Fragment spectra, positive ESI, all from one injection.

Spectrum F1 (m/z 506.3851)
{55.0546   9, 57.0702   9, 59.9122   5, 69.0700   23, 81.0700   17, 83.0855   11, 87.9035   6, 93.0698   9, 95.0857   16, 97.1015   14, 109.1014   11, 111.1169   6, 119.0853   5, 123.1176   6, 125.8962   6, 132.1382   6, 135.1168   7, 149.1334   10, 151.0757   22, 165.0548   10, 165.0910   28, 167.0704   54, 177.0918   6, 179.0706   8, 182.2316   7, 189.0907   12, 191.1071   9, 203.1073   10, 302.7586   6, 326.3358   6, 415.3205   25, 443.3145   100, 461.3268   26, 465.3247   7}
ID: Composition C30H52NO5+; not identified further. It comes off at 8.7 min.
Peak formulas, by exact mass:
55.0546: C4H7+
57.0702: C4H9+
69.0700: C5H9+
81.0700: C6H9+
83.0855: C6H11+
93.0698: C7H9+
95.0857: C7H11+
97.1015: C7H13+
109.1014: C8H13+
111.1169: C8H15+
119.0853: C9H11+
123.1176: C9H15+
132.1382: C7H18NO+
135.1168: C10H15+
151.0757: C9H11O2+
165.0548: C9H9O3+
165.0910: C10H13O2+
167.0704: C9H11O3+
177.0918: C11H13O2+
179.0706: C10H11O3+
189.0907: C12H13O2+
191.1071: C12H15O2+
203.1073: C13H15O2+
415.3205: C27H43O3+ (loss of C3H9NO2)
443.3145: C28H43O4+ (loss of C2H9NO)
461.3268: C28H45O5+ (loss of C2H7N)

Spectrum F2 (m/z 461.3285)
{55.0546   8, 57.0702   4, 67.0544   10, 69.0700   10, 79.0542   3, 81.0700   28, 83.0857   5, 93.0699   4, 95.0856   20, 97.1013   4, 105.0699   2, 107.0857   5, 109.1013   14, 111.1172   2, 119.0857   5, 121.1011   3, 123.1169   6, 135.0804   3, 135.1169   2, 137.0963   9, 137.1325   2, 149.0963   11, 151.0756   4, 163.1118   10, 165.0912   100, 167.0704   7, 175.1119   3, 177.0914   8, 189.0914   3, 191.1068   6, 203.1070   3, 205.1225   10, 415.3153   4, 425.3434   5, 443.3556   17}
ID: Composition C28H45O5+; not identified further. It comes off at 8.7 min.
Chance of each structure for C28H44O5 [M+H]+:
Cc1c(C)c2c(c(C)c1OC(=O)CCC(=O)O)CCC(C)(CCCC(C)CCCC(C)C)O2 (0.10)
Cc1c(C)c2c(c(C)c1O)CCC(C)(CCCC(C)CCCC(C)CCCC(=O)C(=O)O)O2 (in silico) (0.04)
Cc1c(C)c(C(CC(=O)O)C(=O)O)c(C)c2c1OC(C)(CCCC(C)CCCC(C)C)CC2 (0.04)
none of these (0.82)
Peak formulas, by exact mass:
55.0546: C4H7+
57.0702: C4H9+
67.0544: C5H7+
69.0700: C5H9+
81.0700: C6H9+
83.0857: C6H11+
93.0699: C7H9+
95.0856: C7H11+
97.1013: C7H13+
107.0857: C8H11+
109.1013: C8H13+
119.0857: C9H11+
123.1169: C9H15+
137.0963: C9H13O+
149.0963: C10H13O+
151.0756: C9H11O2+
163.1118: C11H15O+
165.0912: C10H13O2+
167.0704: C9H11O3+
177.0914: C11H13O2+
191.1068: C12H15O2+
205.1225: C13H17O2+

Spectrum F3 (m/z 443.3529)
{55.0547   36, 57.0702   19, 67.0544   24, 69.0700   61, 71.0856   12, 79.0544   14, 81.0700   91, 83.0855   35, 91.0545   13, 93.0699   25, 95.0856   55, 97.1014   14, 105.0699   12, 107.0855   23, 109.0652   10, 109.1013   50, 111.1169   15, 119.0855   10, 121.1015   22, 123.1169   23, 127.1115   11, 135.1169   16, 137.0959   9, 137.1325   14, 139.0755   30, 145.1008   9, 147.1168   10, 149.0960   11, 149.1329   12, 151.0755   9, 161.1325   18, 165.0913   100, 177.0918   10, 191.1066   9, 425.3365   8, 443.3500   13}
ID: Level 3: related to the [M+H]+ ion of ergocalciferol, C=C1CCC(O)CC1=CC=C1CCCC2(C)C1CCC2C(C)C=CC(C)C(C)C, with +CH2O2 (+46.0055 Da). (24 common, 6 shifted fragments) Formula C29H46O3, [M+H]+. Treat the relationship as a lead only. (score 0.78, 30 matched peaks). It comes off at 8.8 min.
Peak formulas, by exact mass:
55.0547: C4H7+
57.0702: C4H9+
67.0544: C5H7+
69.0700: C5H9+
71.0856: C5H11+
79.0544: C6H7+
81.0700: C6H9+
83.0855: C6H11+
91.0545: C7H7+
93.0699: C7H9+
95.0856: C7H11+
97.1014: C7H13+
105.0699: C8H9+
107.0855: C8H11+
109.1013: C8H13+
119.0855: C9H11+
121.1015: C9H13+
123.1169: C9H15+
135.1169: C10H15+
139.0755: C8H11O2+
145.1008: C11H13+
147.1168: C11H15+
149.1329: C11H17+
151.0755: C9H11O2+
161.1325: C12H17+
165.0913: C10H13O2+
177.0918: C11H13O2+
191.1066: C12H15O2+
443.3500: precursor

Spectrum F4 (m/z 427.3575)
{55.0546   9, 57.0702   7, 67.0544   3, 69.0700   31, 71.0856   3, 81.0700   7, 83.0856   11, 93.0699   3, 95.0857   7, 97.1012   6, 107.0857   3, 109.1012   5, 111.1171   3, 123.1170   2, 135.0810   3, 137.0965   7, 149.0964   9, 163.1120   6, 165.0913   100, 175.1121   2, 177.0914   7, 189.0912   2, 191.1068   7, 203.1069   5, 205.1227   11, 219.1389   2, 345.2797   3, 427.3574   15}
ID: Composition C29H47O2+; not identified further. Class: Prenol lipids. It comes off at 8.9 min.
Peak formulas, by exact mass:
55.0546: C4H7+
57.0702: C4H9+
69.0700: C5H9+
81.0700: C6H9+
83.0856: C6H11+
95.0857: C7H11+
97.1012: C7H13+
109.1012: C8H13+
137.0965: C9H13O+
149.0964: C10H13O+
163.1120: C11H15O+
165.0913: C10H13O2+
177.0914: C11H13O2+
191.1068: C12H15O2+
203.1069: C13H15O2+
205.1227: C13H17O2+
427.3574: precursor

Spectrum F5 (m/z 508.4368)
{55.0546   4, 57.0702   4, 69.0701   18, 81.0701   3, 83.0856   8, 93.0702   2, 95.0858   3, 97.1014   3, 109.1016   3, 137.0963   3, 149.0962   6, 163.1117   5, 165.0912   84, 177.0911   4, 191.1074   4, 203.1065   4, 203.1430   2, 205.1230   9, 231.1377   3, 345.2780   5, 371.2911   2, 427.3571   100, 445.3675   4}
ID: Composition C31H58NO4+; not identified further. Class: Prenol lipids. It comes off at 8.9 min.
Peak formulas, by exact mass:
55.0546: C4H7+
57.0702: C4H9+
69.0701: C5H9+
83.0856: C6H11+
149.0962: C10H13O+
163.1117: C11H15O+
165.0912: C10H13O2+
177.0911: C11H13O2+
205.1230: C13H17O2+
427.3571: C29H47O2+ (loss of C2H11NO2)

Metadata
Organism: Mus musculus
Mass spectrometer: Q Exactive
Study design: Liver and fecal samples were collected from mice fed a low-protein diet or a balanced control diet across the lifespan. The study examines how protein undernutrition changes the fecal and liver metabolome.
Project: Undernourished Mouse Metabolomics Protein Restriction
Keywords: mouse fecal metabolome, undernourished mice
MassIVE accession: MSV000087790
